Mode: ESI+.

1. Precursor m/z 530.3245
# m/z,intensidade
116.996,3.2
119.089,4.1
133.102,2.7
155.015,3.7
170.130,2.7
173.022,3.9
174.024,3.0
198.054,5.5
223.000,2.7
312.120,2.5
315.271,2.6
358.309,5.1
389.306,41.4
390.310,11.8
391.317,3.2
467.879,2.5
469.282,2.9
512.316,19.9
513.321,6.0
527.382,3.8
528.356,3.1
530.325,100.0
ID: Lipid LPE 22:4 (C27H48NO7P, [M+H]+); chains and positions are not fixed. Retention 4.5 min.
Assigned peaks: 133.102 C10H13+ | 173.022 C3H10O6P+ | 223.000 C6H8O7P+ | 312.120 C11H23NO7P+ | 315.271 C22H35O+ | 389.306 C25H41O3+ | 512.316 C27H47NO6P+ (H2O lost) | 530.325 precursor

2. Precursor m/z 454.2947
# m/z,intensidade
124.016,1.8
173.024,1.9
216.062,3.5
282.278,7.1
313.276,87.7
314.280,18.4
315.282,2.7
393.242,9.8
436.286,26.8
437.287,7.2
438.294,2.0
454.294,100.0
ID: lysophosphatidylethanolamine; LPE 16:0; C21H44NO7P; [M+H]+. Branching and the place of the chain on the backbone are not determined. Retention 4.1 min.
Assigned peaks: 282.278 C18H36NO+ | 313.276 C19H37O3+ | 393.242 C19H38O6P+ (C2H7NO lost) | 436.286 C21H43NO6P+ (H2O lost) | 454.294 precursor

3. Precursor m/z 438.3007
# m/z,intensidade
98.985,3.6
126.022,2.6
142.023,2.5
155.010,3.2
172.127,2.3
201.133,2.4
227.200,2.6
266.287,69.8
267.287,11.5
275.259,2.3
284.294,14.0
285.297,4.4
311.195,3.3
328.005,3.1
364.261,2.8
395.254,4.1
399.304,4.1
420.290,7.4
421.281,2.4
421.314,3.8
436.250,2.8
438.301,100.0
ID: Ion C21H45NO6P+, likely [M+H]+ of C21H44NO6P; structure open. Class: Glycerophospholipids. Retention 4.3 min.
Assigned peaks: 98.985 H4O4P+ | 155.010 C3H8O5P+ | 266.287 C18H36N+ | 284.294 C18H38NO+ | 364.261 C18H39NO4P+ (C3H6O2 lost) | 395.254 C19H40O6P+ (C2H5N lost) | 420.290 C21H43NO5P+ (H2O lost) | 438.301 precursor

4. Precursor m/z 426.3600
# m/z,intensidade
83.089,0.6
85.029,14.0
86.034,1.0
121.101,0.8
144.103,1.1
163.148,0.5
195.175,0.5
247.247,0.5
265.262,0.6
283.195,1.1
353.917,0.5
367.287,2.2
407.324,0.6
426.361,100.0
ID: Fragments are those of a acylcarnitine. Mass fits CAR 18:1, C25H47NO4, as [M+H]+. Retention 4.8 min.
Assigned peaks: 85.029 C4H5O2+ | 121.101 C9H13+ | 144.103 C7H14NO2+ | 283.195 C16H27O4+ | 367.287 C22H39O4+ (C3H9N lost) | 426.361 precursor

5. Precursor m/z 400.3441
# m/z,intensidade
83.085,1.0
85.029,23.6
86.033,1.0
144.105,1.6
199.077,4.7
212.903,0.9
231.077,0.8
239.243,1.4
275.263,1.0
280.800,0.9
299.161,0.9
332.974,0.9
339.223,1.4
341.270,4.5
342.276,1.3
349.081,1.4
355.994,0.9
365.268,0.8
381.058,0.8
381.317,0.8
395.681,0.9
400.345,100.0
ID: Ion formula C23H46NO4+; adduct and structure open. Class: Fatty Acyls. Retention 4.5 min.
Assigned peaks: 83.085 C6H11+ | 85.029 C4H5O2+ | 275.263 C16H35O3+ | 341.270 C20H37O4+ (C3H9N lost) | 400.345 precursor

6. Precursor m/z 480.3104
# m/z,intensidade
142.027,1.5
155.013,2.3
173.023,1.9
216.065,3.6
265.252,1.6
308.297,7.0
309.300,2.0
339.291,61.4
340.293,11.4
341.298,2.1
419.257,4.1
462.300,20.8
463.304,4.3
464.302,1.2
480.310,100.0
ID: Fragments are those of a lysophosphatidylethanolamine. Mass fits LPE 18:1, C23H46NO7P, as [M+H]+. Retention 4.3 min.
Assigned peaks: 308.297 C20H38NO+ | 339.291 C21H39O3+ | 419.257 C21H40O6P+ (C2H7NO lost) | 462.300 C23H45NO6P+ (H2O lost) | 480.310 precursor

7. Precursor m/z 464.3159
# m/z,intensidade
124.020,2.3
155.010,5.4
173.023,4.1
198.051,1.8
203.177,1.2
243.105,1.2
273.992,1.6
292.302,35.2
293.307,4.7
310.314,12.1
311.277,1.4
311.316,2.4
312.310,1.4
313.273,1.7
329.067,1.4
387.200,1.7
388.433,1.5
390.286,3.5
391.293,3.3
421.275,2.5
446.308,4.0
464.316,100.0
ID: Ion C23H47NO6P+, likely [M+H]+ of C23H46NO6P; structure open. Class: Glycerophospholipids. Retention 4.5 min.
Assigned peaks: 155.010 C3H8O5P+ | 292.302 C20H38N+ | 310.314 C20H40NO+ | 313.273 C19H37O3+ | 421.275 C21H42O6P+ (C2H5N lost) | 446.308 C23H45NO5P+ (H2O lost) | 464.316 precursor
Structure candidates for C23H46NO6P [M+H]+, most likely first: 14% CCCCCC=CCC=CCCCCCCCCNCCOP(=O)(O)OCC(O)CO (in silico) | 86% not listed

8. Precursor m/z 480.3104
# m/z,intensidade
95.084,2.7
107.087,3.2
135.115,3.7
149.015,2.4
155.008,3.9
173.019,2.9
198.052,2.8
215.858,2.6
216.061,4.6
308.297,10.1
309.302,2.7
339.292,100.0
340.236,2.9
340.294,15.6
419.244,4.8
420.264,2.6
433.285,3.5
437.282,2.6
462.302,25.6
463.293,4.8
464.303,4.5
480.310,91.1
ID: Level 3: LPE 18:1 | C23H46NO7P | [M+H]+. Retention 4.3 min.
Assigned peaks: 308.297 C20H38NO+ | 339.292 C21H39O3+ | 462.302 C23H45NO6P+ (H2O lost) | 480.310 precursor

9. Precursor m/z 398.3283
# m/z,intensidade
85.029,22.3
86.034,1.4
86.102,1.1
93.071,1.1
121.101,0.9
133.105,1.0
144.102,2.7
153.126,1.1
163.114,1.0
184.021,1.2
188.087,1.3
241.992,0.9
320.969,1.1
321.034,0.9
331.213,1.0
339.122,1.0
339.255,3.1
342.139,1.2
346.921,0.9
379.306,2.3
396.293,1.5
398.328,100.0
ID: [M+H]+ of CAR 16:1, C23H43NO4 (rule-based lipid annotation). The chain is known only by its carbons and double bonds. Retention 4.0 min.
Assigned peaks: 85.029 C4H5O2+ | 93.071 C7H9+ | 144.102 C7H14NO2+ | 163.114 C11H15O+ | 339.255 C20H35O4+ (C3H9N lost) | 398.328 precursor

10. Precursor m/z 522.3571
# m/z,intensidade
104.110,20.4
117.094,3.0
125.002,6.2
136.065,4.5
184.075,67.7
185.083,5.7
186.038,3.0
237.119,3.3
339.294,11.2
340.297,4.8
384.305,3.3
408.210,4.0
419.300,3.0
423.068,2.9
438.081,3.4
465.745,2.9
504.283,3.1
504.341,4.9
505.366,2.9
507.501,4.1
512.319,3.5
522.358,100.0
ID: Ion formula C26H53NO7P+; adduct and structure open. Class: Glycerophospholipids. Retention 4.5 min.
Assigned peaks: 117.094 C6H13O2+ | 125.002 C2H6O4P+ | 184.075 C5H15NO4P+ | 185.083 C9H13O4+ | 522.358 precursor

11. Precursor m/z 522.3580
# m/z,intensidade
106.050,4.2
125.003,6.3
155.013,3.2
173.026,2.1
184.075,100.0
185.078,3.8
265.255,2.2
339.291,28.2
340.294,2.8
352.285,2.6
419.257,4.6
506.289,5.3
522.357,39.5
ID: Ion formula C26H53NO7P+; adduct and structure open. Class: Glycerophospholipids. Retention 4.3 min.
Assigned peaks: 106.050 C3H8NO3+ | 184.075 C5H15NO4P+ | 339.291 C21H39O3+ | 419.257 C21H40O6P+ | 522.357 precursor

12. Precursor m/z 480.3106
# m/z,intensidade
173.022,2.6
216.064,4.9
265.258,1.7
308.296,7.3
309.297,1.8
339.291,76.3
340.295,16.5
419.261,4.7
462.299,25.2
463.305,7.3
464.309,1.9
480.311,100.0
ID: Fragments are those of a lysophosphatidylethanolamine. Mass fits LPE 18:1, C23H46NO7P, as [M+H]+. Retention 4.3 min.
Assigned peaks: 216.064 C5H15NO6P+ | 308.296 C20H38NO+ | 339.291 C21H39O3+ | 419.261 C21H40O6P+ (C2H7NO lost) | 462.299 C23H45NO6P+ (H2O lost) | 480.311 precursor

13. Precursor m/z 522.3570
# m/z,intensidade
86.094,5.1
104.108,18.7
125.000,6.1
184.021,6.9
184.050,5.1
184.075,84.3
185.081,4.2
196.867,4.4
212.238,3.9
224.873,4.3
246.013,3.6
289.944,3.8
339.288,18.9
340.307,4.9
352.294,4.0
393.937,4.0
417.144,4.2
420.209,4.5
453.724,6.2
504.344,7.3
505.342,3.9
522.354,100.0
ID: lysophosphatidylcholine; LPC 18:1; C26H52NO7P; [M+H]+. Retention 4.6 min.
Assigned peaks: 104.108 C5H14NO+ | 125.000 C2H6O4P+ | 212.238 C14H30N+ | 339.288 C21H39O3+ | 504.344 C26H51NO6P+ (H2O lost) | 522.354 precursor

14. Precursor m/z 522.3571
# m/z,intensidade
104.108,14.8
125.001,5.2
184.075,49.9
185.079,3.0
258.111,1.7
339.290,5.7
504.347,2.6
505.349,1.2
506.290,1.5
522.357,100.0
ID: Lipid: LPC 18:1 (C26H52NO7P, [M+H]+). Retention 4.3 min.
Assigned peaks: 104.108 C5H14NO+ | 125.001 C2H6O4P+ | 184.075 C5H15NO4P+ | 339.290 C21H39O3+ | 504.347 C26H51NO6P+ (H2O lost) | 522.357 precursor

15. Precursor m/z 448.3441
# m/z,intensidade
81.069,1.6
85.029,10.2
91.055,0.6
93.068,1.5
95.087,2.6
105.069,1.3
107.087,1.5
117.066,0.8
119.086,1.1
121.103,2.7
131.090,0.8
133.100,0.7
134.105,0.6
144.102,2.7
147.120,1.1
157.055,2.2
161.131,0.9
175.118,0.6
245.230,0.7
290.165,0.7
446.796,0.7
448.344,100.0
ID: Tentative: CAR 20:4 (C27H45NO4, [M+H]+). Class: acylcarnitine. Retention 4.2 min.
Assigned peaks: 81.069 C6H9+ | 85.029 C4H5O2+ | 91.055 C7H7+ | 95.087 C7H11+ | 107.087 C8H11+ | 119.086 C9H11+ | 121.103 C9H13+ | 144.102 C7H14NO2+ | 245.230 C18H29+ | 448.344 precursor

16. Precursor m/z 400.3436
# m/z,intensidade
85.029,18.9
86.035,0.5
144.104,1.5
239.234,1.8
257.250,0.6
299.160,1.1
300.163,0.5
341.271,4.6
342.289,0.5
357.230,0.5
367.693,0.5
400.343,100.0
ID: Level 3: CAR 16:0 | C23H45NO4 | [M+H]+. Retention 4.5 min.
Assigned peaks: 85.029 C4H5O2+ | 144.104 C7H14NO2+ | 341.271 C20H37O4+ (C3H9N lost) | 400.343 precursor

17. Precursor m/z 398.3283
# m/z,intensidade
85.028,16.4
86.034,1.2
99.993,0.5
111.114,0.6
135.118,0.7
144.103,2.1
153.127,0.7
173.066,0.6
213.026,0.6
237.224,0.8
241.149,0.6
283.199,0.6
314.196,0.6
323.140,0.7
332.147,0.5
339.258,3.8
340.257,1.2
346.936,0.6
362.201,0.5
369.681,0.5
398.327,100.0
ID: Lipid: CAR 16:1 (C23H43NO4, [M+H]+). Retention 4.0 min.
Assigned peaks: 85.028 C4H5O2+ | 135.118 C10H15+ | 144.103 C7H14NO2+ | 153.127 C10H17O+ | 237.224 C16H29O+ | 339.258 C20H35O4+ (C3H9N lost) | 398.327 precursor

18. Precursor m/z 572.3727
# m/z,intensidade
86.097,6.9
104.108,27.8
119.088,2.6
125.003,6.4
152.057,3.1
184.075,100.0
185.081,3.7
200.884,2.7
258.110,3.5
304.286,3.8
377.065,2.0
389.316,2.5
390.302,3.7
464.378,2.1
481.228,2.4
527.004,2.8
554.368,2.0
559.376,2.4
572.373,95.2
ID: Fragments are those of a lysophosphatidylcholine. Mass fits LPC 22:4, C30H54NO7P, as [M+H]+. Retention 4.6 min.
Assigned peaks: 86.097 C5H12N+ | 104.108 C5H14NO+ | 184.075 C5H15NO4P+ | 572.373 precursor

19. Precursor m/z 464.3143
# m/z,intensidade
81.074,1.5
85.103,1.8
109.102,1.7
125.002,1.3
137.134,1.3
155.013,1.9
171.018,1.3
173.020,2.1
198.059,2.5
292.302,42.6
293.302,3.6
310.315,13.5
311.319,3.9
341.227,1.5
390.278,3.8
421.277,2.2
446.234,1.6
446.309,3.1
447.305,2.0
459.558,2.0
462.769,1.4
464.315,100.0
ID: [M+H]+ of C23H46NO6P. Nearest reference: LPE O-18:2; the fit is partial. Compound class: ether lysophosphatidylethanolamine. Retention 4.5 min.
Assigned peaks: 292.302 C20H38N+ | 310.315 C20H40NO+ | 390.278 C20H41NO4P+ (C3H6O2 lost) | 446.309 C23H45NO5P+ (H2O lost) | 464.315 precursor

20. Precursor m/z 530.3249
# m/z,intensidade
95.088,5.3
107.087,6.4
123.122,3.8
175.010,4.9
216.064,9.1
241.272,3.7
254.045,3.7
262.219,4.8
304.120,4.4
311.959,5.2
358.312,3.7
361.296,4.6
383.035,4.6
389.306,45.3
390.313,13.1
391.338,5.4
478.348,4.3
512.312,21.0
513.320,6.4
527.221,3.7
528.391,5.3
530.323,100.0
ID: LPE 22:4, C27H48NO7P, [M+H]+; lysophosphatidylethanolamine by its class-specific fragments. Retention 4.5 min.
Assigned peaks: 107.087 C8H11+ | 216.064 C5H15NO6P+ | 262.219 C17H28NO+ | 358.312 C24H40NO+ | 389.306 C25H41O3+ | 390.313 C21H45NO3P+ | 512.312 C27H47NO6P+ (H2O lost) | 530.323 precursor

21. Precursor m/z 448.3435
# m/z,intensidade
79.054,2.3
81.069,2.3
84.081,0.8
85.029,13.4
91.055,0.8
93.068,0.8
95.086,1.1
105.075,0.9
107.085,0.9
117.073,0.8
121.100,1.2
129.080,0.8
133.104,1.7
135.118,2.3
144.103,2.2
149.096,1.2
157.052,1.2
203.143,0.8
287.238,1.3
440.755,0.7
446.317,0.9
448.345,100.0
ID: Ion formula C27H46NO4+; adduct and structure open. Class: Fatty Acyls. Retention 4.2 min.
Assigned peaks: 79.054 C6H7+ | 81.069 C6H9+ | 84.081 C5H10N+ | 85.029 C4H5O2+ | 91.055 C7H7+ | 95.086 C7H11+ | 107.085 C8H11+ | 133.104 C10H13+ | 135.118 C10H15+ | 144.103 C7H14NO2+ | 149.096 C10H13O+ | 157.052 C7H9O4+ | 203.143 C14H19O+ | 287.238 C20H31O+ | 448.345 precursor

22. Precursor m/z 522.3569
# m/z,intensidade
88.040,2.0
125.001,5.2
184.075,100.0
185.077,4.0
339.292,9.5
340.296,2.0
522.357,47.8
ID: Ion formula C26H53NO7P+; adduct and structure open. Class: Glycerophospholipids. Retention 4.2 min.
Assigned peaks: 125.001 C2H6O4P+ | 184.075 C5H15NO4P+ | 339.292 C21H39O3+ | 522.357 precursor

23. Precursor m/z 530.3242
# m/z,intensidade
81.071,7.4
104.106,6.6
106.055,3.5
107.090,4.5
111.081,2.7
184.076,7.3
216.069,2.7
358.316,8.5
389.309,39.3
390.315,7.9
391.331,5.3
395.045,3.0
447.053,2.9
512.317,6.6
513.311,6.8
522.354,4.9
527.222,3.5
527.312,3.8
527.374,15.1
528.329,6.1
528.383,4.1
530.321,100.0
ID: Level 4: C27H49NO7P+. Retention 4.4 min.
Assigned peaks: 81.071 C6H9+ | 111.081 C7H11O+ | 216.069 C12H10NO3+ | 358.316 C24H40NO+ | 389.309 C25H41O3+ | 512.317 C27H47NO6P+ (H2O lost)

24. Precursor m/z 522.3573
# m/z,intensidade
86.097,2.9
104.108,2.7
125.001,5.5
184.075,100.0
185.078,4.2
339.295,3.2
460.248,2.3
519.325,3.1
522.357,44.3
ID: Fragments are those of a lysophosphatidylcholine. Mass fits LPC 18:1, C26H52NO7P, as [M+H]+. Double-bond position and branching are not determined. Retention 4.2 min.
Assigned peaks: 125.001 C2H6O4P+ | 522.357 precursor

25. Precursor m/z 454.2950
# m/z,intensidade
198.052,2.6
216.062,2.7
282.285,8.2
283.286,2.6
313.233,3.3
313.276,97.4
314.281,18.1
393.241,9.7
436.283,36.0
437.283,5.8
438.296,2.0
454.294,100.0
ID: Level 3: LPE 16:0 | C21H44NO7P | [M+H]+. Retention 4.1 min.
Assigned peaks: 313.276 C19H37O3+ | 393.241 C19H38O6P+ (C2H7NO lost) | 436.283 C21H43NO6P+ (H2O lost) | 454.294 precursor

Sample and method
Organism or sample type: Mus musculus
Acquired on: maXis
Preparation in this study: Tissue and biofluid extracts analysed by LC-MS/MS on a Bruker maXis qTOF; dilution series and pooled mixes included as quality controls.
Material: brain
Treatment: saline, Streptococcus
Study: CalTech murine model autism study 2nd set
